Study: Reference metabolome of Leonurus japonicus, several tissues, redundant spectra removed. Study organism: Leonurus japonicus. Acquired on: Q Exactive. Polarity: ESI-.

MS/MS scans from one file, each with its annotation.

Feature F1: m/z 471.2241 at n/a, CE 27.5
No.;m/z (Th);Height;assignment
1;59.0138;11;C2H3O2-
2;68.9982;37;C3HO2-
3;71.0138;9;C3H3O2-
4;73.0295;10;C3H5O2-
5;85.0295;4;C4H5O2-
6;89.0245;5;C3H5O3-
7;99.0089;100;C4H3O3-
8;101.0245;6;C4H5O3-
9;113.0246;5;C5H5O3-
10;161.0457;4;C6H9O5-
Annotation: Ion C23H35O10-, likely [M-H]- of C23H36O10; structure open. Estimated probability 0.97.

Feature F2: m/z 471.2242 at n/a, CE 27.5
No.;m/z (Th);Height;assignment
1;59.0138;100;C2H3O2-
2;61.9883;2;
3;71.0138;5;C3H3O2-
4;73.0295;4;
5;85.0296;4;C4H5O2-
6;101.0246;4;
7;149.0611;3;
8;177.0559;33;C10H9O3-
9;207.1391;5;C13H19O2-
10;471.2226;3;C23H35O10- (precursor)
Annotation: C23H35O10- fits the precursor and fragments; [M-H]- of C23H36O10. Structure not assigned.

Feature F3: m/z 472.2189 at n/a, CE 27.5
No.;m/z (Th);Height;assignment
1;59.0139;100;C2H3O2-
2;71.0139;29;C3H3O2-
3;73.0296;17;C3H5O2-
4;85.0296;22;C4H5O2-
5;89.0246;22;C3H5O3-
6;101.0245;25;C4H5O3-
7;113.0247;20;C5H5O3-
8;135.0455;10;C8H7O2-
9;161.0245;8;C9H5O3-
10;472.2176;22;C22H34NO10- (precursor)
Annotation: The ion is C22H34NO10-. Estimated probability 0.95.

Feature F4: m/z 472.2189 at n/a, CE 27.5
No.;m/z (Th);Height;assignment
1;59.0138;100;C2H3O2-
2;71.0139;34;C3H3O2-
3;73.0296;17;C3H5O2-
4;85.0296;26;C4H5O2-
5;89.0245;23;C3H5O3-
6;101.0246;22;C4H5O3-
7;113.0246;18;C5H5O3-
8;135.0453;9;C8H7O2-
9;179.0352;9;C9H7O4-
10;472.2189;20;C22H34NO10- (precursor)
Annotation: The ion is C22H34NO10-. Estimated probability 0.95.

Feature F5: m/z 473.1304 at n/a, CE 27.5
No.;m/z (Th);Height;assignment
1;59.0138;21;C2H3O2-
2;71.0138;17;C3H3O2-
3;89.0245;10;C3H5O3-
4;99.0089;7;C4H3O3-
5;133.0297;30;C8H5O2-
6;135.0454;20;C8H7O2-
7;161.0246;100;C9H5O3-
8;179.0350;27;C9H7O4-
9;195.0664;58;C10H11O4-
10;357.1195;10;C16H21O9-
Annotation: Ion C20H25O13-, likely [M-H]- of C20H26O13; structure open. Estimated probability 0.98.

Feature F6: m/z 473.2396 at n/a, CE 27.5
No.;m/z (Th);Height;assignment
1;59.0138;100;C2H3O2-
2;71.0139;28;C3H3O2-
3;73.0295;19;C3H5O2-
4;83.0139;4;C4H3O2-
5;85.0296;13;C4H5O2-
6;89.0245;20;C3H5O3-
7;101.0245;20;C4H5O3-
8;113.0246;24;C5H5O3-
9;119.0351;8;C4H7O4-
10;161.0455;5;C6H9O5-
Annotation: Ion C23H37O10-, likely [M-H]- of C23H38O10; structure open. Estimated probability 0.86.

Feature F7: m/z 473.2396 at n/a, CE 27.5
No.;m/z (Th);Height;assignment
1;59.0138;100;C2H3O2-
2;71.0139;24;C3H3O2-
3;73.0295;46;C3H5O2-
4;83.0139;10;C4H3O2-
5;85.0296;8;C4H5O2-
6;89.0245;16;C3H5O3-
7;101.0245;32;C4H5O3-
8;113.0246;17;C5H5O3-
9;119.0351;7;C4H7O4-
10;161.0456;8;C6H9O5-
Annotation: Ion C23H37O10-, likely [M-H]- of C23H38O10; structure open. Class: Prenol lipids. Estimated probability 0.85.

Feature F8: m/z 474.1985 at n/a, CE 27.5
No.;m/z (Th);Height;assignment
1;59.0138;6;C2H3O2-
2;61.9883;100;
Annotation: Formula only (level 4): ion C21H32NO11-; adduct uncertain.

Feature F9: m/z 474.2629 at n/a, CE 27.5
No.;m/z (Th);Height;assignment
1;78.9591;39;O3P-
2;140.0123;6;C2H7NO4P-
3;152.9961;5;C3H6O5P-
4;171.0066;2;
5;196.0382;14;C5H11NO5P-
6;214.0492;3;
7;277.2175;100;C18H29O2-
8;278.2208;6;
9;474.2631;31;C23H41NO7P- (precursor)
Annotation: Level 3: LPE 18:3 | C23H42NO7P | [M-H]-.

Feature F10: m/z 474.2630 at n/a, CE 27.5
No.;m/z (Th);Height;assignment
1;78.9591;7;O3P-
2;140.0120;3;
3;214.0489;4;
4;277.2174;100;C18H29O2-
5;278.2207;7;
6;474.2624;7;C23H41NO7P- (precursor)
Annotation: [M-H]- of LPE 18:3, C23H42NO7P (rule-based lipid annotation).

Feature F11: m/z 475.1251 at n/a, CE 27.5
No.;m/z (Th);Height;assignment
1;59.0138;16;C2H3O2-
2;61.9883;13;
3;117.0347;15;C8H5O-
4;119.0503;8;C8H7O-
5;121.0297;41;C7H5O2-
6;145.0297;100;C9H5O2-
7;153.0559;27;C8H9O3-
8;163.0404;8;C9H7O3-
9;197.0457;90;C9H9O5-
10;233.0822;25;C13H13O4-
Annotation: The ion is C23H23O11-. Estimated probability 0.99.

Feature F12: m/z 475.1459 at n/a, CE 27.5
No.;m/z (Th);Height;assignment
1;59.0139;8;C2H3O2-
2;71.0139;17;C3H3O2-
3;85.0296;6;C4H5O2-
4;115.0039;12;C4H3O4-
5;135.0820;5;C9H11O-
6;153.0923;55;C9H13O2-
7;197.0820;100;C10H13O4-
8;198.0855;5;
9;239.0923;4;C12H15O5-
10;359.1353;19;C16H23O9-
Annotation: The ion is C20H27O13-. Estimated probability 1.00.

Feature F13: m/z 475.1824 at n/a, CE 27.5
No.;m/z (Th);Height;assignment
1;59.0139;100;C2H3O2-
2;71.0139;40;C3H3O2-
3;73.0295;30;C3H5O2-
4;83.0139;9;C4H3O2-
5;85.0296;23;C4H5O2-
6;89.0245;13;C3H5O3-
7;101.0245;33;C4H5O3-
8;113.0246;18;C5H5O3-
9;161.0454;6;C6H9O5-
10;359.1713;69;C17H27O8-
Annotation: The ion is C21H31O12-. Estimated probability 1.00.

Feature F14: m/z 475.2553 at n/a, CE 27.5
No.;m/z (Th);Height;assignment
1;59.0138;100;C2H3O2-
2;71.0139;26;C3H3O2-
3;73.0295;13;C3H5O2-
4;85.0296;14;C4H5O2-
5;89.0246;16;C3H5O3-
6;101.0245;15;C4H5O3-
7;113.0246;21;C5H5O3-
8;119.0352;8;C4H7O4-
9;415.2340;13;C21H35O8- (C2H4O2 lost)
10;433.2440;12;C21H37O9- (C2H2O lost)
Annotation: The ion is C23H39O10-. Estimated probability 0.99.

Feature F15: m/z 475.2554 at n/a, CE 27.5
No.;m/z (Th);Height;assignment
1;59.0139;100;C2H3O2-
2;71.0139;26;C3H3O2-
3;85.0296;6;C4H5O2-
4;89.0246;36;C3H5O3-
5;101.0245;14;C4H5O3-
6;113.0247;13;C5H5O3-
7;119.0352;15;C4H7O4-
8;179.0563;11;C6H11O6-
9;299.0559;5;
10;415.2341;5;C21H35O8- (C2H4O2 lost)
Annotation: The ion is C23H39O10-. Estimated probability 0.99.

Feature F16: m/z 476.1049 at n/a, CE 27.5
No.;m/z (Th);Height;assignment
1;59.0138;34;C2H3O2-
2;61.9883;31;
3;71.0138;7;C3H3O2-
4;85.0296;6;C4H5O2-
5;89.0245;4;
6;101.0242;4;
7;113.0246;6;C5H5O3-
8;122.0375;28;C7H6O2-•
9;165.0558;100;C9H9O3-
10;166.0593;3;
Annotation: Level 4: C18H22NO14-.

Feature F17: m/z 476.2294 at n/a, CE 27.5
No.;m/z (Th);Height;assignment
1;59.0138;15;C2H3O2-
2;82.0299;16;C4H4NO-
3;107.0378;15;C6H5NO-•
4;110.0613;28;C6H8NO-
5;122.0614;5;C7H8NO-
6;154.0511;100;C7H8NO3-
7;155.0548;3;
8;166.0511;30;C8H8NO3-
9;249.1492;3;
10;476.2291;10;C25H34NO8- (precursor)
Annotation: Tentative composition C25H34NO8-. Estimated probability 0.63.

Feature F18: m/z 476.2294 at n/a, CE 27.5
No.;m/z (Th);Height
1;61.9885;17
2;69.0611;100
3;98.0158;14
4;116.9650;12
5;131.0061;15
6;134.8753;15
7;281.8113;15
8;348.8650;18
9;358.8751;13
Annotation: No confident match or formula.

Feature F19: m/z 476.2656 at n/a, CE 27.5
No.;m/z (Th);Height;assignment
1;59.0139;36;C2H3O2-
2;130.0874;42;C6H12NO2-
3;161.0240;22;C9H5O3-
4;196.0985;35;C10H14NO3-
5;210.1138;100;C11H16NO3-
6;261.1493;26;C16H21O3-
7;414.2647;19;C25H36NO4- (CH2O3 lost)
8;443.2313;37;C25H33NO6-•
9;458.2534;61;
10;476.2643;36;C26H38NO7- (precursor)
Annotation: The ion is C26H38NO7-. Estimated probability 0.91.

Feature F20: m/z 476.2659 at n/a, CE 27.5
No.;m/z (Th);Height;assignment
1;81.0221;8;
2;82.0298;7;C4H4NO-
3;107.0378;23;C6H5NO-•
4;151.0766;9;C9H11O2-
5;152.1082;42;C9H14NO-
6;196.0980;100;C10H14NO3-
7;208.0979;37;C11H14NO3-
8;231.1393;8;C15H19O2-
9;249.1496;13;C15H21O3-
10;476.2658;30;C26H38NO7- (precursor)
Annotation: Ion C26H38NO7-, likely [M-H]- of C26H39NO7; structure open. Estimated probability 0.96.

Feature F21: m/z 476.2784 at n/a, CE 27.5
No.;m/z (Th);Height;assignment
1;78.9591;32;O3P-
2;140.0121;6;C2H7NO4P-
3;152.9961;3;
4;196.0381;10;C5H11NO5P-
5;214.0486;2;
6;279.2330;100;C18H31O2-
7;280.2365;8;
8;476.2784;29;C23H43NO7P- (precursor)
Annotation: LPE 18:2, C23H44NO7P, [M-H]-; lysophosphatidylethanolamine by its class-specific fragments.

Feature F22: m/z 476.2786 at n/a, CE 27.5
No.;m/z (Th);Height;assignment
1;78.9591;5;O3P-
2;140.0121;2;
3;214.0488;3;
4;279.2331;100;C18H31O2-
5;280.2365;8;
6;476.2786;8;C23H43NO7P- (precursor)
Annotation: LPE 18:2, C23H44NO7P, [M-H]-; lysophosphatidylethanolamine by its class-specific fragments.

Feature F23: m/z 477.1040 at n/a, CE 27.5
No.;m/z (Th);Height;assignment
1;59.0139;20;
2;197.0456;13;
3;243.0299;44;C13H7O5-
4;257.0455;13;C14H9O5-
5;270.0172;13;
6;271.0249;45;
7;285.0407;26;C15H9O6-
8;299.0202;10;
9;314.0434;47;C16H10O7-•
10;477.1040;100;C22H21O12- (precursor)
Annotation: Formula C22H22O12, ion [M-H]-. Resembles Isorhamnetin-3-O-glucoside (COc1cc(-c2oc3cc(O)cc(O)c3c(=O)c2OC2OC(CO)C(O)C(O)C2O)ccc1O) but not peak for peak; possibly an isomer.

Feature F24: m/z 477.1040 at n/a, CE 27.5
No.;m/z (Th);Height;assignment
1;59.0139;20;
2;197.0456;13;
3;243.0299;44;C13H7O5-
4;257.0455;13;C14H9O5-
5;270.0172;13;
6;271.0249;45;
7;285.0407;26;C15H9O6-
8;299.0202;10;
9;314.0434;47;C16H10O7-•
10;477.1040;100;C22H21O12- (precursor)
Annotation: Tentative: Isorhamnetin-3-O-glucoside (C22H22O12, [M-H]-), COc1cc(-c2oc3cc(O)cc(O)c3c(=O)c2OC2OC(CO)C(O)C(O)C2O)ccc1O, or a close isomer.

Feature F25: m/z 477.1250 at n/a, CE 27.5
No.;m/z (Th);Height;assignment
1;59.0138;14;C2H3O2-
2;71.0138;7;C3H3O2-
3;108.0219;8;
4;109.0296;44;C6H5O2-
5;152.0117;10;
6;153.0195;100;C7H5O4-
7;195.0299;21;C9H7O5-
8;255.0513;9;C11H11O7-
9;315.0723;89;C13H15O9-
10;477.1256;27;C19H25O14- (precursor)
Annotation: Ion C19H25O14-, likely [M-H]- of C19H26O14; structure open. Estimated probability 1.00.

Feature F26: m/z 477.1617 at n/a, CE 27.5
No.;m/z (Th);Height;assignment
1;59.0138;8;C2H3O2-
2;71.0138;12;C3H3O2-
3;89.0244;6;C3H5O3-
4;115.0038;10;C4H3O4-
5;137.0973;20;C9H13O-
6;155.1079;92;C9H15O2-
7;156.1114;4;
8;199.0977;100;C10H15O4-
9;200.1004;4;
10;361.1505;17;C16H25O9-
Annotation: The ion is C20H29O13-. Estimated probability 0.99.

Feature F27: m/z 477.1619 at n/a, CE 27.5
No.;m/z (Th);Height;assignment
1;59.0139;13;C2H3O2-
2;60.9931;13;CHO3-
3;71.0138;9;C3H3O2-
4;85.0295;8;C4H5O2-
5;88.9881;100;C2HO4-
6;115.0039;9;C4H3O4-
7;121.0296;7;C7H5O2-
8;155.1081;20;C9H15O2-
9;197.0457;10;C9H9O5-
10;199.0981;21;C10H15O4-
Annotation: The ion is C20H29O13-. Estimated probability 0.96.

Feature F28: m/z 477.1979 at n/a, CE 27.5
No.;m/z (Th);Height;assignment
1;59.0139;4;
2;71.0139;3;
3;85.0660;5;C5H9O-
4;89.0248;2;
5;123.0455;3;
6;129.0559;100;C6H9O3-
7;130.0592;4;
8;135.0456;3;
9;153.0561;5;C8H9O3-
10;315.1091;9;C14H19O8-
Annotation: The ion is C21H33O12-. Estimated probability 0.91.

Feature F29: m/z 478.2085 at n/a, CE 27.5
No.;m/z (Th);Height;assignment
1;71.0138;24;C3H3O2-
2;82.0299;54;C4H4NO-
3;94.0299;22;C5H4NO-
4;110.0612;9;C6H8NO-
5;115.0038;40;C4H3O4-
6;151.0767;10;C9H11O2-
7;154.0511;57;C7H8NO3-
8;166.0509;16;C8H8NO3-
9;249.1498;9;C15H21O3-
10;478.2082;100;C24H32NO9- (precursor)
Annotation: Tentative composition C24H32NO9-. Estimated probability 0.83.

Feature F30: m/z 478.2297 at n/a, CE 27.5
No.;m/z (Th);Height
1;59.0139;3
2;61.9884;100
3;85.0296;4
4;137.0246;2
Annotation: Formula only (level 4): ion C21H36NO11-; adduct uncertain.

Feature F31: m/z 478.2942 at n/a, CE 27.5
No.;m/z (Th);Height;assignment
1;78.9591;24;O3P-
2;140.0121;5;C2H7NO4P-
3;196.0381;10;C5H11NO5P-
4;214.0486;2;
5;281.2488;100;C18H33O2-
6;282.2519;7;
7;478.2945;28;C23H45NO7P- (precursor)
Annotation: [M-H]- of LPE 18:1, C23H46NO7P (rule-based lipid annotation).

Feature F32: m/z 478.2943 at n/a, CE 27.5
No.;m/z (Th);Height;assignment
1;78.9591;4;O3P-
2;214.0487;2;
3;281.2488;100;C18H33O2-
4;282.2521;7;
5;478.2946;7;C23H45NO7P- (precursor)
Annotation: Fragments are those of a lysophosphatidylethanolamine. Mass fits LPE 18:1, C23H46NO7P, as [M-H]-.

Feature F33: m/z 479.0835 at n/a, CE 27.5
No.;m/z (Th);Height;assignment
1;57.0345;14;C3H5O-
2;85.0296;100;C4H5O2-
3;93.0347;9;C6H5O-
4;111.0089;10;C5H3O3-
5;129.0196;22;C5H5O4-
6;137.0246;11;C7H5O3-
7;147.0302;16;C5H7O5-
8;167.0351;16;C8H7O4-
9;191.0200;15;C6H7O7-
10;359.0623;10;C14H15O11-
Annotation: Tentative composition C21H19O13-. Estimated probability 0.82.

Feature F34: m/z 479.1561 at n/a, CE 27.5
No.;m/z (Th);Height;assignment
1;59.0138;12;C2H3O2-
2;173.0612;9;C11H9O2-
3;187.0766;12;C12H11O2-
4;213.0923;8;C14H13O2-
5;215.0716;21;C13H11O3-
6;216.0793;18;C13H12O3-•
7;230.0947;45;C14H14O3-•
8;231.1026;100;C14H15O3-
9;275.0928;10;C15H15O5-
10;435.1657;56;C22H27O9- (CO2 lost)
Annotation: Ion C23H27O11-, likely [M-H]- of C23H28O11; structure open. Estimated probability 0.99.

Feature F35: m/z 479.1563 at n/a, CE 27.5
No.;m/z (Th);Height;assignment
1;59.0138;9;C2H3O2-
2;85.0296;38;C4H5O2-
3;129.0195;8;C5H5O4-
4;134.0376;10;C8H6O2-•
5;149.0609;50;C9H9O2-
6;177.0558;33;C10H9O3-
7;257.0824;15;C15H13O4-
8;259.0612;32;C14H11O5-
9;274.0848;100;C15H14O5-•
10;275.0925;75;C15H15O5-
Annotation: Ion C23H27O11-, likely [M-H]- of C23H28O11; structure open. Estimated probability 0.98.

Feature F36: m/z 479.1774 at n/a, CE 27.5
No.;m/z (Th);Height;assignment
1;59.0138;4;
2;61.9883;4;
3;69.0915;4;
4;71.0138;7;C3H3O2-
5;97.0659;2;
6;115.0039;5;C4H3O4-
7;139.1130;30;C9H15O-
8;201.1134;100;C10H17O4-
9;202.1169;4;
10;363.1660;9;C16H27O9-
Annotation: Tentative composition C20H31O13-. Estimated probability 0.85.

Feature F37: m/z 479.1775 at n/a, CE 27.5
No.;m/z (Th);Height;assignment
1;59.0139;24;C2H3O2-
2;71.0139;23;C3H3O2-
3;73.0296;6;C3H5O2-
4;85.0296;9;C4H5O2-
5;89.0246;7;C3H5O3-
6;101.0245;20;C4H5O3-
7;113.0246;6;C5H5O3-
8;115.0038;9;C4H3O4-
9;345.1557;23;C16H25O8-
10;363.1663;100;C16H27O9-
Annotation: Tentative composition C20H31O13-. Estimated probability 0.81.

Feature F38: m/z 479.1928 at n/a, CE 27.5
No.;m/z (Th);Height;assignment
1;59.0138;12;C2H3O2-
2;145.0660;10;C10H9O-
3;185.0609;22;C12H9O2-
4;186.0685;11;C12H10O2-•
5;197.0974;11;C14H13O-
6;215.1075;9;C14H15O2-
7;225.0922;30;C15H13O2-
8;243.1027;40;C15H15O3-
9;275.1291;100;C16H19O4-
10;276.1323;7;
Annotation: Tentative composition C24H31O10-. Estimated probability 0.87.
